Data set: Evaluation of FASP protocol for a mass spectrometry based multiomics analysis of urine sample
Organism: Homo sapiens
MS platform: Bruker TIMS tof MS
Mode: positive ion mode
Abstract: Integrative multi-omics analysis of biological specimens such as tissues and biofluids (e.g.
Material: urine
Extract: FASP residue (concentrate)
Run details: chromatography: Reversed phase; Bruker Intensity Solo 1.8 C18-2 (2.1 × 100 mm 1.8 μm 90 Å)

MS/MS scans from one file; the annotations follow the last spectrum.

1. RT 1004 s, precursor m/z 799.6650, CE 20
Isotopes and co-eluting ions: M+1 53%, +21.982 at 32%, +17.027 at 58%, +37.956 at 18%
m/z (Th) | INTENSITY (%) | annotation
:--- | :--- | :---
124.9979 | 3 | 
184.0722 | 100 | C5H15NO4P+
185.0744 | 7 | 
780.5439 | 3 | 
782.5671 | 3 | 
783.5653 | 6 | 
797.5279 | 3 | 
799.6629 | 8 | C46H92N2O6P+ precursor
2. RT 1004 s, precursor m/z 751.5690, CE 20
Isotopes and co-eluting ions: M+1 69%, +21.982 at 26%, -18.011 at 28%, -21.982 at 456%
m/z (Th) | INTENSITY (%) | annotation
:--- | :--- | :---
44.0527 | 13 | 
119.0838 | 12 | 
124.9988 | 12 | 
146.9807 | 14 | C2H5NaO4P+
167.1407 | 14 | C9H20NaO+
184.0725 | 53 | 
542.4894 | 25 | 
568.4995 | 30 | 
569.4920 | 13 | 
569.5112 | 19 | 
597.4866 | 11 | 
666.4768 | 16 | 
667.4837 | 13 | 
692.5047 | 22 | 
693.5032 | 16 | 
725.5520 | 23 | C39H79N2NaO6P+
726.5616 | 21 | 
751.5669 | 100 | C41H81N2NaO6P+ precursor
3. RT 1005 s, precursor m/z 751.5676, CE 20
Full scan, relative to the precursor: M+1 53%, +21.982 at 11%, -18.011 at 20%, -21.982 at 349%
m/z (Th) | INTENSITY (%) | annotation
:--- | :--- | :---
146.9809 | 70 | C2H5NaO4P+
184.0733 | 70 | 
215.1258 | 25 | 
542.4865 | 43 | 
543.4877 | 24 | 
543.5045 | 25 | 
568.5032 | 55 | C36H67NNaO2+
569.4999 | 32 | 
570.5198 | 33 | C36H69NNaO2+
577.5158 | 23 | 
597.4897 | 30 | 
692.4980 | 26 | C38H72NNaO6P+
721.4618 | 23 | 
725.5536 | 58 | 
726.5544 | 35 | 
727.5692 | 23 | 
729.3200 | 24 | 
751.5665 | 100 | C41H81N2NaO6P+ precursor
4. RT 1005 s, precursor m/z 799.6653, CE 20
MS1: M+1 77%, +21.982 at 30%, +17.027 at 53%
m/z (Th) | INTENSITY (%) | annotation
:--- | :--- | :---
60.0803 | 4 | 
146.9818 | 5 | 
184.0726 | 100 | C5H15NO4P+
185.0745 | 5 | 
780.5533 | 5 | 
782.5660 | 6 | 
784.5582 | 3 | 
797.2597 | 3 | 
799.6644 | 12 | C46H92N2O6P+ precursor
5. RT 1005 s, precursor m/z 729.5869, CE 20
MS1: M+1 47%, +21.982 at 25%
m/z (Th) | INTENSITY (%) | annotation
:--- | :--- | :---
124.9987 | 3 | 
184.0726 | 100 | C5H15NO4P+
185.0776 | 4 | 
729.5860 | 23 | C41H82N2O6P+ precursor
6. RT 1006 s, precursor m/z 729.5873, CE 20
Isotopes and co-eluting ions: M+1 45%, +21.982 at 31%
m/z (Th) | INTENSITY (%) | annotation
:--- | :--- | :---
45.0318 | 3 | 
124.9991 | 7 | C2H6O4P+
184.0727 | 100 | C5H15NO4P+
185.0760 | 11 | 
729.5861 | 17 | C41H82N2O6P+ precursor
7. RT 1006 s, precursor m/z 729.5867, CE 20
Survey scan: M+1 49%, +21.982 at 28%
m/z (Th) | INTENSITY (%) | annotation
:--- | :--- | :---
124.9985 | 4 | 
184.0726 | 100 | C5H15NO4P+
185.0785 | 4 | 
729.5878 | 16 | C41H82N2O6P+ precursor
8. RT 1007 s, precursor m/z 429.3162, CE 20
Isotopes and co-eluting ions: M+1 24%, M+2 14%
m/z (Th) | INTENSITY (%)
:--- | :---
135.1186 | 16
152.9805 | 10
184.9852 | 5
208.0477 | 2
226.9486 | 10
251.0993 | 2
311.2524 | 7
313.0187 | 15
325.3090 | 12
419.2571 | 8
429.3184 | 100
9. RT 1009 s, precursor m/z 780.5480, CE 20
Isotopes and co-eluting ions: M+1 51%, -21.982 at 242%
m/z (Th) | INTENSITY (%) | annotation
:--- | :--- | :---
86.0963 | 3 | C5H12N+
146.9805 | 60 | C2H5NaO4P+
165.1644 | 3 | 
184.0726 | 75 | 
441.2310 | 3 | 
465.2354 | 3 | C23H39NaO6P+
542.4883 | 4 | C34H65NNaO2+
543.4886 | 4 | 
575.5007 | 23 | 
576.5029 | 3 | 
577.5167 | 3 | 
597.4832 | 28 | 
598.4855 | 13 | 
599.4942 | 7 | 
721.4741 | 9 | C39H71NaO8P+
722.4739 | 2 | 
778.5330 | 5 | 
780.5474 | 100 | C42H80NNaO8P+ precursor
10. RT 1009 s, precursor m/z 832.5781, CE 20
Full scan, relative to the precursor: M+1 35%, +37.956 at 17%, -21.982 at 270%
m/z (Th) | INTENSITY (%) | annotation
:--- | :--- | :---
86.0967 | 18 | C5H12N+
146.9813 | 42 | C2H5NaO4P+
184.0732 | 100 | 
185.1277 | 14 | 
367.3348 | 17 | C27H43+
462.7831 | 16 | 
629.5457 | 14 | 
649.5095 | 29 | 
650.5184 | 41 | 
650.5817 | 29 | 
651.4545 | 15 | 
651.5309 | 20 | 
652.5981 | 57 | 
725.5485 | 14 | C45H76NO4P+•
776.5856 | 23 | 
826.4787 | 14 | 
830.5579 | 29 | 
832.5817 | 72 | C46H84NNaO8P+ precursor
11. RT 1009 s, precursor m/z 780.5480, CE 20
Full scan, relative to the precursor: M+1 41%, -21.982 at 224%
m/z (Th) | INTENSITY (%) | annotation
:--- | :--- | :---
86.0959 | 5 | C5H12N+
123.1157 | 3 | C9H15+
124.9996 | 4 | 
146.9809 | 37 | C2H5NaO4P+
184.0732 | 51 | 
263.2345 | 3 | C16H32NaO+
465.2316 | 3 | 
575.5002 | 9 | 
576.5071 | 5 | 
577.5090 | 4 | 
597.4849 | 14 | 
598.4841 | 7 | 
599.4945 | 5 | 
721.4760 | 5 | C39H71NaO8P+
758.5698 | 3 | 
764.5557 | 3 | 
778.5300 | 3 | 
780.5466 | 100 | C42H80NNaO8P+ precursor
12. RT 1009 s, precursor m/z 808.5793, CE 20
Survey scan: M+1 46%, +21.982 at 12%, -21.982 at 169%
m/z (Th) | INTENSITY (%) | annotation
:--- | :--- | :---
146.9816 | 14 | C2H5NaO4P+
166.0620 | 3 | 
184.0728 | 100 | 
185.0758 | 7 | 
603.5345 | 5 | 
623.4969 | 5 | 
626.5821 | 5 | C40H77NNaO2+
780.5499 | 5 | C42H80NNaO8P+
781.5458 | 4 | 
806.5626 | 27 | 
808.5787 | 26 | C44H84NNaO8P+ precursor
13. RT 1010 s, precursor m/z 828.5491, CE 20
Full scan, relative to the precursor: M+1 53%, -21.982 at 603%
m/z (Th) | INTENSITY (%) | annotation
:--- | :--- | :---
124.9988 | 6 | C2H6O4P+
146.9822 | 20 | 
184.0728 | 100 | C5H15NO4P+
185.0784 | 8 | 
367.3314 | 6 | 
549.3072 | 7 | 
603.5327 | 5 | C39H71O4+
623.5032 | 7 | 
645.4794 | 13 | 
668.5906 | 5 | 
698.2718 | 7 | 
711.4624 | 7 | 
769.4706 | 8 | 
808.5767 | 7 | 
809.5789 | 8 | 
812.6115 | 7 | 
826.5681 | 6 | 
828.5453 | 18 | C48H79NO8P+ precursor
14. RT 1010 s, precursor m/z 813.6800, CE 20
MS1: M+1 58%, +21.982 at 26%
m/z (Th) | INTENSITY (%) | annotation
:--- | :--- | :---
124.9984 | 3 | 
184.0725 | 100 | C5H15NO4P+
185.0757 | 6 | 
813.6805 | 19 | C47H94N2O6P+ precursor
15. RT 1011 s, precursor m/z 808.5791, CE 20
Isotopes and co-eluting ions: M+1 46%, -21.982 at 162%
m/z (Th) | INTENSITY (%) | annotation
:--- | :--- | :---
86.0958 | 6 | C5H12N+
125.0020 | 3 | 
146.9810 | 18 | C2H5NaO4P+
184.0728 | 100 | 
185.0759 | 6 | 
603.5309 | 3 | 
625.5149 | 5 | 
626.5822 | 6 | 
780.5524 | 4 | 
806.5645 | 17 | 
808.5781 | 32 | C44H84NNaO8P+ precursor
16. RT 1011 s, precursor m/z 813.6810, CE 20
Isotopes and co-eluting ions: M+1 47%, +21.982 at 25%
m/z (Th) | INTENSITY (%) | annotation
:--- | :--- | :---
184.0725 | 100 | C5H15NO4P+
185.0754 | 5 | 
811.6662 | 4 | 
813.6799 | 12 | C47H94N2O6P+ precursor
17. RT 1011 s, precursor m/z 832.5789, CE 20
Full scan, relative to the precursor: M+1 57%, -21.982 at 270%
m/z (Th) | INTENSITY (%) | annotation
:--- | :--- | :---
45.0325 | 12 | C2H5O+
137.1360 | 12 | 
146.9805 | 35 | C2H5NaO4P+
184.0731 | 100 | 
187.1096 | 12 | C11H16NaO+
566.3787 | 37 | 
629.5419 | 11 | 
647.4813 | 10 | 
649.5060 | 29 | 
650.5883 | 11 | 
651.5261 | 25 | 
651.5859 | 28 | C39H80NaO5+
652.5380 | 11 | 
652.5995 | 38 | 
774.5826 | 11 | 
780.5465 | 12 | C42H80NNaO8P+
830.5540 | 15 | 
832.5764 | 59 | C46H84NNaO8P+ precursor
18. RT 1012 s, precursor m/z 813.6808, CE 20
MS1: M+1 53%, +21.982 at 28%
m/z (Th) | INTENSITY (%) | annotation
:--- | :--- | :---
124.9990 | 4 | C2H6O4P+
184.0723 | 100 | C5H15NO4P+
185.0762 | 8 | 
813.6814 | 14 | C47H94N2O6P+ precursor
19. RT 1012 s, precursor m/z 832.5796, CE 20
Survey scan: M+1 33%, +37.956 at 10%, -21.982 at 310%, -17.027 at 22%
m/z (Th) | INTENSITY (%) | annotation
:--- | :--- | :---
146.9809 | 54 | C2H5NaO4P+
184.0718 | 100 | 
189.1617 | 19 | 
368.3328 | 15 | 
629.5500 | 18 | 
647.4959 | 15 | 
648.4980 | 14 | 
649.5140 | 43 | 
650.5831 | 16 | 
651.5266 | 30 | 
651.5866 | 23 | C39H80NaO5+
652.5956 | 60 | C42H79NNaO2+
653.6005 | 17 | 
780.5527 | 17 | C44H79NO8P+
809.5811 | 13 | 
813.6103 | 13 | 
830.5595 | 37 | 
832.5837 | 35 | C46H84NNaO8P+ precursor
20. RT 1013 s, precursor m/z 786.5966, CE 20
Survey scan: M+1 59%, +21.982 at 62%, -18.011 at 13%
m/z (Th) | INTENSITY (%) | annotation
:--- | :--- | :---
124.9991 | 5 | C2H6O4P+
184.0721 | 100 | C5H15NO4P+
185.0753 | 5 | 
784.5803 | 8 | 
786.5963 | 14 | C44H85NO8P+ precursor

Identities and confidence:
1 (799.6650): sphingomyelin; SM 41:2;O2; C46H91N2O6P; [M+H]+. Only the total of carbons and double bonds is known.
2 (751.5690): Ion formula C41H81N2NaO6P+; adduct and structure open. Likely class: Sphingolipids. Another ion of the same compound would help confirm this.
3 (751.5676): Ion formula C41H81N2NaO6P+; adduct and structure open. Another ion of the same compound would help confirm this.
4 (799.6653): Lipid SM 41:2;O2 (C46H91N2O6P, [M+H]+); chains and positions are not fixed.
5 (729.5869): SM 36:2;O2, C41H81N2O6P, [M+H]+; sphingomyelin by its class-specific fragments.
6 (729.5873): Lipid SM 36:2;O2 (C41H81N2O6P, [M+H]+); chains and positions are not fixed.
7 (729.5867): SM 36:2;O2, C41H81N2O6P, [M+H]+; sphingomyelin by its class-specific fragments.
8 (429.3162): Not annotated.
9 (780.5480): Ion formula C42H80NNaO8P+; adduct and structure open.
10 (832.5781): Ion formula C46H84NNaO8P+; adduct and structure open. Likely class: Glycerophospholipids. Another ion of the same compound would help confirm this.
11 (780.5480): Ion formula C42H80NNaO8P+; adduct and structure open.
12 (808.5793): Ion formula C44H84NNaO8P+; adduct and structure open. Another ion of the same compound would help confirm this.
13 (828.5491): Ion C48H79NO8P+, likely [M+H]+ of C48H78NO8P; structure open.
14 (813.6800): sphingomyelin; SM 42:2;O2; C47H93N2O6P; [M+H]+.
15 (808.5791): Ion formula C44H84NNaO8P+; adduct and structure open. Another ion of the same compound would help confirm this.
16 (813.6810): Fragments are those of a sphingomyelin. Mass fits SM 42:2;O2, C47H93N2O6P, as [M+H]+.
17 (832.5789): Ion formula C46H84NNaO8P+; adduct and structure open. Another ion of the same compound would help confirm this.
18 (813.6808): sphingomyelin; SM 42:2;O2; C47H93N2O6P; [M+H]+. Only the total of carbons and double bonds is known.
19 (832.5796): Ion formula C46H84NNaO8P+; adduct and structure open. Likely class: Glycerophospholipids. Another ion of the same compound would help confirm this.
20 (786.5966): Level 3: PC 36:2 | C44H84NO8P | [M+H]+.
